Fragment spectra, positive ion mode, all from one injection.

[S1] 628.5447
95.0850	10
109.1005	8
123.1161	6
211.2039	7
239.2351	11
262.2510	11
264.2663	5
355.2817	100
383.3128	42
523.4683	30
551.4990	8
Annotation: C37H74NO6+; most likely C37H70O6 as [M+NH4]+. No structure assigned. Likely class: Glycerolipids. (p = 0.97). Retention 62.2 min.
Assigned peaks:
- m/z 95.0850 C7H11+
- m/z 109.1005 C8H13+
- m/z 123.1161 C9H15+
- m/z 211.2039 C14H27O+
- m/z 239.2351 C16H31O+
- m/z 262.2510 C18H32N+
- m/z 264.2663 C18H34N+
- m/z 355.2817 C21H39O4+
- m/z 383.3128 C23H43O4+
- m/z 523.4683 C33H63O4+
- m/z 551.4990 C35H67O4+

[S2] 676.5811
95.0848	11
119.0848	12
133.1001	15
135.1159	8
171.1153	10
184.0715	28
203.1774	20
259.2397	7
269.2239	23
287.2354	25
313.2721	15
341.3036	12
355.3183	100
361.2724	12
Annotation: C42H78NO5+; most likely C42H74O5 as [M+NH4]+. No structure assigned. Likely class: Glycerolipids. (p = 0.95). Retention 62.2 min.
Assigned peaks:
- m/z 95.0848 C7H11+
- m/z 119.0848 C9H11+
- m/z 133.1001 C10H13+
- m/z 135.1159 C10H15+
- m/z 171.1153 C13H15+
- m/z 184.0715 C9H12O4+•
- m/z 203.1774 C15H23+
- m/z 259.2397 C19H31+
- m/z 269.2239 C20H29+
- m/z 287.2354 C20H31O+
- m/z 313.2721 C19H37O3+
- m/z 341.3036 C21H41O3+
- m/z 355.3183 C22H43O3+
- m/z 361.2724 C23H37O3+

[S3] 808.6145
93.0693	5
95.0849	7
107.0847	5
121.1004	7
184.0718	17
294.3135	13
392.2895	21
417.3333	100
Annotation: The ion is C47H87NO7P+. Likely class: Glycerophospholipids. (p = 0.98). Retention 62.3 min.
Assigned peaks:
- m/z 93.0693 C7H9+
- m/z 95.0849 C7H11+
- m/z 107.0847 C8H11+
- m/z 121.1004 C9H13+
- m/z 184.0718 C5H15NO4P+
- m/z 294.3135 C20H40N+
- m/z 392.2895 C20H43NO4P+
- m/z 417.3333 C27H45O3+

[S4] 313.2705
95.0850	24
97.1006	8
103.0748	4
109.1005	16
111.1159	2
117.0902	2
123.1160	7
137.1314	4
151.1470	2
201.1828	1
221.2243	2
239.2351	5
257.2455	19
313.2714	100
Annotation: The ion is C19H37O3+. Likely class: Glycerolipids. (p = 1.00). Retention 62.4 min.
Assigned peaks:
- m/z 95.0850 C7H11+
- m/z 97.1006 C7H13+
- m/z 103.0748 C5H11O2+
- m/z 109.1005 C8H13+
- m/z 111.1159 C8H15+
- m/z 117.0902 C6H13O2+
- m/z 123.1160 C9H15+
- m/z 137.1314 C10H17+
- m/z 151.1470 C11H19+
- m/z 201.1828 C12H25O2+
- m/z 221.2243 C16H29+
- m/z 239.2351 C16H31O+
- m/z 257.2455 C16H33O2+
- m/z 313.2714 C19H37O3+ precursor

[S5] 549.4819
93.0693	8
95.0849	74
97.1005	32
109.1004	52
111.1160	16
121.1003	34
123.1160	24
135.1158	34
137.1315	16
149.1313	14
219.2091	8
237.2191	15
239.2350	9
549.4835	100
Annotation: The ion is C35H65O4+. Likely class: Glycerolipids. (p = 0.99). Retention 62.6 min.
Assigned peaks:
- m/z 93.0693 C7H9+
- m/z 95.0849 C7H11+
- m/z 97.1005 C7H13+
- m/z 109.1004 C8H13+
- m/z 111.1160 C8H15+
- m/z 121.1003 C9H13+
- m/z 123.1160 C9H15+
- m/z 135.1158 C10H15+
- m/z 137.1315 C10H17+
- m/z 149.1313 C11H17+
- m/z 219.2091 C16H27+
- m/z 237.2191 C16H29O+
- m/z 239.2350 C16H31O+
- m/z 549.4835 C35H65O4+ precursor

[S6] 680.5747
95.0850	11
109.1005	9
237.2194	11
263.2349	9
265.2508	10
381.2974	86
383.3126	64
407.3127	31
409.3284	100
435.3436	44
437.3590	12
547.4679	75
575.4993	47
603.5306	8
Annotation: Lipid: TG 38:2 (C41H74O6, [M+NH4]+). Retention 62.6 min.
Assigned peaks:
- m/z 95.0850 C7H11+
- m/z 109.1005 C8H13+
- m/z 237.2194 C16H29O+
- m/z 263.2349 C18H31O+
- m/z 265.2508 C18H33O+
- m/z 381.2974 C23H41O4+
- m/z 383.3126 C23H43O4+
- m/z 407.3127 C25H43O4+
- m/z 409.3284 C25H45O4+
- m/z 435.3436 C27H47O4+
- m/z 437.3590 C27H49O4+
- m/z 547.4679 C35H63O4+
- m/z 575.4993 C37H67O4+
- m/z 603.5306 C39H71O4+

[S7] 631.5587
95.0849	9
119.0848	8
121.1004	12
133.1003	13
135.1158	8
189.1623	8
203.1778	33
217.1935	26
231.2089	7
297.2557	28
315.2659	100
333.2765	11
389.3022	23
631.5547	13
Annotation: The ion is C41H75O4+. Likely class: Glycerolipids. (p = 0.93). Retention 62.6 min.
Assigned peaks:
- m/z 95.0849 C7H11+
- m/z 119.0848 C9H11+
- m/z 121.1004 C9H13+
- m/z 133.1003 C10H13+
- m/z 135.1158 C10H15+
- m/z 189.1623 C14H21+
- m/z 203.1778 C15H23+
- m/z 217.1935 C16H25+
- m/z 231.2089 C17H27+
- m/z 297.2557 C22H33+
- m/z 315.2659 C22H35O+
- m/z 333.2765 C22H37O2+
- m/z 389.3022 C25H41O3+
- m/z 631.5547 C41H75O4+ precursor

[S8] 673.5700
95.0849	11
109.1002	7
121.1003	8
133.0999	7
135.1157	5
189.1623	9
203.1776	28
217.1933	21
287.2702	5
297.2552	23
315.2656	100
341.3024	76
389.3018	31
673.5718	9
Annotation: C43H77O5+; most likely C43H76O5 as [M+H]+. No structure assigned. Likely class: Glycerolipids. (p = 0.99). Retention 62.6 min.
Assigned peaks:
- m/z 95.0849 C7H11+
- m/z 109.1002 C8H13+
- m/z 121.1003 C9H13+
- m/z 133.0999 C10H13+
- m/z 135.1157 C10H15+
- m/z 189.1623 C14H21+
- m/z 203.1776 C15H23+
- m/z 217.1933 C16H25+
- m/z 297.2552 C22H33+
- m/z 315.2656 C22H35O+
- m/z 341.3024 C21H41O3+
- m/z 389.3018 C25H41O3+
- m/z 673.5718 C43H77O5+ precursor

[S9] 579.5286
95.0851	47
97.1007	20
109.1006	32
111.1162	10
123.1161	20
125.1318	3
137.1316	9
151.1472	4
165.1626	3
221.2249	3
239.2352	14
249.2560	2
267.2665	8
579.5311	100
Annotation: The ion is C37H71O4+. Likely class: Glycerolipids. (p = 1.00). Retention 62.7 min.
Assigned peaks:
- m/z 95.0851 C7H11+
- m/z 97.1007 C7H13+
- m/z 109.1006 C8H13+
- m/z 111.1162 C8H15+
- m/z 123.1161 C9H15+
- m/z 125.1318 C9H17+
- m/z 137.1316 C10H17+
- m/z 151.1472 C11H19+
- m/z 165.1626 C12H21+
- m/z 221.2249 C16H29+
- m/z 239.2352 C16H31O+
- m/z 249.2560 C18H33+
- m/z 267.2665 C18H35O+
- m/z 579.5311 C37H71O4+ precursor

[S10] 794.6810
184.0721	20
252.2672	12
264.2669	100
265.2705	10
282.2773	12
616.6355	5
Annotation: C48H92NO7+; most likely C48H93NO8 as [M+H-H2O]+. No structure assigned. Likely class: Sphingolipids. (p = 0.99). Retention 62.8 min.
Assigned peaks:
- m/z 184.0721 C9H12O4+•
- m/z 252.2672 C17H34N+
- m/z 264.2669 C18H34N+
- m/z 282.2773 C18H36NO+
- m/z 616.6355 C42H82NO+

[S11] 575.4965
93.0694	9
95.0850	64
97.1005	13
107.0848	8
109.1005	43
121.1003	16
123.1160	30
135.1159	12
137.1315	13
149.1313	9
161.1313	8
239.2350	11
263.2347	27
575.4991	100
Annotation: C37H67O4+; most likely C37H68O5 as [M+H-H2O]+. No structure assigned. Likely class: Glycerolipids. (p = 0.95). Retention 62.9 min.
Assigned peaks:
- m/z 93.0694 C7H9+
- m/z 95.0850 C7H11+
- m/z 97.1005 C7H13+
- m/z 107.0848 C8H11+
- m/z 109.1005 C8H13+
- m/z 121.1003 C9H13+
- m/z 123.1160 C9H15+
- m/z 135.1159 C10H15+
- m/z 137.1315 C10H17+
- m/z 149.1313 C11H17+
- m/z 161.1313 C12H17+
- m/z 239.2350 C16H31O+
- m/z 263.2347 C18H31O+
- m/z 575.4991 C37H67O4+ precursor

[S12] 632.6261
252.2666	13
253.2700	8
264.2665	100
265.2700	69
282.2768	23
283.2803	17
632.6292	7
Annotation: [M+H-H2O]+ of Cer 18:1;O2/24:0, C42H83NO3 (rule-based lipid annotation). Retention 62.9 min.
Assigned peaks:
- m/z 252.2666 C17H34N+
- m/z 264.2665 C18H34N+
- m/z 282.2768 C18H36NO+
- m/z 632.6292 C42H82NO2+ precursor

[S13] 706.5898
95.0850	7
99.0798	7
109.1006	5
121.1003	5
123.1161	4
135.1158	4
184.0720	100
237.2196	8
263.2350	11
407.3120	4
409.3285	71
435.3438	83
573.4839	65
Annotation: Lipid: TG 40:3 (C43H76O6, [M+NH4]+). Only the total of carbons and double bonds is known. Retention 63.0 min.
Assigned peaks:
- m/z 95.0850 C7H11+
- m/z 99.0798 C6H11O+
- m/z 109.1006 C8H13+
- m/z 121.1003 C9H13+
- m/z 123.1161 C9H15+
- m/z 135.1158 C10H15+
- m/z 237.2196 C16H29O+
- m/z 263.2350 C18H31O+
- m/z 407.3120 C25H43O4+
- m/z 409.3285 C25H45O4+
- m/z 435.3438 C27H47O4+
- m/z 573.4839 C37H65O4+

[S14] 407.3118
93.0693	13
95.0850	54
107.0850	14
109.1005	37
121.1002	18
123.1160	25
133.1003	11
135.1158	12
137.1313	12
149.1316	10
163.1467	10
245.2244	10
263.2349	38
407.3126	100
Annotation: The ion is C25H43O4+. (p = 1.00). Retention 63.0 min.
Assigned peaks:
- m/z 93.0693 C7H9+
- m/z 95.0850 C7H11+
- m/z 107.0850 C8H11+
- m/z 109.1005 C8H13+
- m/z 121.1002 C9H13+
- m/z 123.1160 C9H15+
- m/z 133.1003 C10H13+
- m/z 135.1158 C10H15+
- m/z 137.1313 C10H17+
- m/z 149.1316 C11H17+
- m/z 163.1467 C12H19+
- m/z 245.2244 C18H29+
- m/z 263.2349 C18H31O+
- m/z 407.3126 C25H43O4+ precursor

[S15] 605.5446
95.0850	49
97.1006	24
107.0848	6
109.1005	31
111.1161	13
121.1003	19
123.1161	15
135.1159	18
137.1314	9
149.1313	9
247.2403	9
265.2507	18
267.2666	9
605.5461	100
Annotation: C39H73O4+; most likely C39H74O5 as [M+H-H2O]+. No structure assigned. Likely class: Glycerolipids. (p = 0.95). Retention 63.1 min.
Assigned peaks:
- m/z 95.0850 C7H11+
- m/z 97.1006 C7H13+
- m/z 107.0848 C8H11+
- m/z 109.1005 C8H13+
- m/z 111.1161 C8H15+
- m/z 121.1003 C9H13+
- m/z 123.1161 C9H15+
- m/z 135.1159 C10H15+
- m/z 137.1314 C10H17+
- m/z 149.1313 C11H17+
- m/z 247.2403 C18H31+
- m/z 265.2507 C18H33O+
- m/z 267.2666 C18H35O+
- m/z 605.5461 C39H73O4+ precursor

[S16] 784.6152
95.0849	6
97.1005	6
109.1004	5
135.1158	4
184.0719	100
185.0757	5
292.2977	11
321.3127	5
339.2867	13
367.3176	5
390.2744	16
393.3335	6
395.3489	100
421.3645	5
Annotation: C45H87NO7P+; most likely C45H86NO7P as [M+H]+. No structure assigned. Likely class: Glycerophospholipids. (p = 0.95). Retention 63.1 min.
Assigned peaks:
- m/z 95.0849 C7H11+
- m/z 97.1005 C7H13+
- m/z 109.1004 C8H13+
- m/z 135.1158 C10H15+
- m/z 184.0719 C5H15NO4P+
- m/z 292.2977 C20H38N+
- m/z 321.3127 C22H41O+
- m/z 339.2867 C21H39O3+
- m/z 367.3176 C23H43O3+
- m/z 390.2744 C20H41NO4P+
- m/z 393.3335 C25H45O3+
- m/z 395.3489 C25H47O3+
- m/z 421.3645 C27H49O3+

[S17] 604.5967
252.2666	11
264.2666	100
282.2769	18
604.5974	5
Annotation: Fragments are those of a ceramide. Mass fits Cer 18:1;O2/22:0, C40H79NO3, as [M+H-H2O]+. Double-bond positions are not determined. Retention 63.2 min.
Assigned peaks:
- m/z 252.2666 C17H34N+
- m/z 264.2666 C18H34N+
- m/z 282.2769 C18H36NO+
- m/z 604.5974 C40H78NO2+ precursor

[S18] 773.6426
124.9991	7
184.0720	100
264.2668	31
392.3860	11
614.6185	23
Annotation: sphingomyelin; SM 39:1;O2; C44H89N2O6P; [M+H]+. Retention 63.5 min.
Assigned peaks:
- m/z 124.9991 C2H6O4P+
- m/z 184.0720 C5H15NO4P+
- m/z 264.2668 C18H34N+
- m/z 392.3860 C26H50NO+
- m/z 614.6185 C42H80NO+

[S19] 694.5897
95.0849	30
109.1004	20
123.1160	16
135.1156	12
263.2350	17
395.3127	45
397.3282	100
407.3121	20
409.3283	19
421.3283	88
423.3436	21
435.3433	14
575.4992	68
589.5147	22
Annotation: Level 3: TG 39:2 | C42H76O6 | [M+NH4]+. Retention 63.7 min.
Assigned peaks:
- m/z 95.0849 C7H11+
- m/z 109.1004 C8H13+
- m/z 123.1160 C9H15+
- m/z 135.1156 C10H15+
- m/z 263.2350 C18H31O+
- m/z 395.3127 C24H43O4+
- m/z 397.3282 C24H45O4+
- m/z 407.3121 C25H43O4+
- m/z 409.3283 C25H45O4+
- m/z 421.3283 C26H45O4+
- m/z 423.3436 C26H47O4+
- m/z 435.3433 C27H47O4+
- m/z 575.4992 C37H67O4+
- m/z 589.5147 C38H69O4+

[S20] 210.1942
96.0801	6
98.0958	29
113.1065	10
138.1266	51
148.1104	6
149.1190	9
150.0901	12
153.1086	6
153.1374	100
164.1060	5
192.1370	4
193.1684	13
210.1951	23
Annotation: C12H24N3+; most likely C12H23N3 as [M+H]+. No structure assigned. (p = 0.85). Retention 63.9 min.
Assigned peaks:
- m/z 96.0801 C6H10N+
- m/z 98.0958 C6H12N+
- m/z 113.1065 C6H13N2+
- m/z 138.1266 C9H16N+
- m/z 153.1374 C9H17N2+
- m/z 193.1684 C12H21N2+
- m/z 210.1951 C12H24N3+ precursor

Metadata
Sample origin: Mus musculus
Study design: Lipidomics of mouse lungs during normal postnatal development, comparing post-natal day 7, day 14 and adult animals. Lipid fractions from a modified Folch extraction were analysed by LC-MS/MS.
Material: lung
Strain: C57BL/6J
Method: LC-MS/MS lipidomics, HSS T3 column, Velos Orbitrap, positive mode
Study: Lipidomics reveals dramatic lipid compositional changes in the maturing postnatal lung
Keywords: lipidomics, metabolomics, lung, development, proteomics
